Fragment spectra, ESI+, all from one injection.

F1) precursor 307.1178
strong (>30%): 219.0645 [C12H11O4+ (C4H8O2 lost)] 271.0954 [C16H15O4+ (2 H2O lost)] 289.1059 [C16H17O5+ (H2O lost)]
medium (5-30%): 107.0493 [C7H7O+] 201.0903 [C13H13O2+] 203.1060 [C13H15O2+] 219.0988 229.0851 [C14H13O3+ (C2H6O3 lost)] 237.0748 [C12H13O5+ (C4H6O lost)] 247.0957 [C14H15O4+ (C2H4O2 lost)]
ID: Ion C16H19O6+, likely [M+H]+ of C16H18O6; structure open. Confidence 0.98. Observed at 1466 s.

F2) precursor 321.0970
strong (>30%): 215.0695 [C13H11O3+] 243.0643 [C14H11O4+ (C2H6O3 lost)]
medium (5-30%): 128.1067 197.0589 [C13H9O2+] 201.0539 [C12H9O3+] 261.0750 [C14H13O5+ (C2H4O2 lost)]
weak (<5%): 173.0591 176.0461 187.0748 225.0538
ID: Ion C16H17O7+, likely [M+H]+ of C16H16O7; structure open. Confidence 0.88. Observed at 1469 s.

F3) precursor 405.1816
strong (>30%): 87.0557 [C3H7N2O+] 104.0529 [C4H10NS+] 159.0581 [C6H11N2OS+] 160.0419 [C6H10NO2S+]
medium (5-30%): 86.0970 [C5H12N+] 183.1123 [C9H15N2O2+] 212.0914 [C10H14NO4+] 256.0747 [C10H14N3O3S+] 324.1375 [C15H22N3O3S+ (CH7NO3 lost)] 370.1409 [C16H24N3O5S+ (H2O + NH3 lost)]
ID: Ion C16H29N4O6S+, likely [M+H]+ of C16H28N4O6S; structure open. Confidence 1.00. Observed at 1484 s.
Structure candidates for C16H28N4O6S [M+H]+, most likely first: CSCCC(NC=O)C(=O)NC(CC(N)=O)C(=O)NC(CC(C)C)C(=O)O (in silico) 0.09 | CCC(C)C(NC(=O)C(CC(N)=O)NC(=O)C(CCSC)NC=O)C(=O)O (in silico) 0.03 | other 0.88

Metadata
Source: Streptomyces coelicolor
Acquired on: Diones UltiMate 3000
Preparation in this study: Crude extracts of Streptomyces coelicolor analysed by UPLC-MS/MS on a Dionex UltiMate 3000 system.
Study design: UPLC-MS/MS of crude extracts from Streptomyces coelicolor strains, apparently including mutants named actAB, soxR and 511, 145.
Title: Streptomyces data August 2019
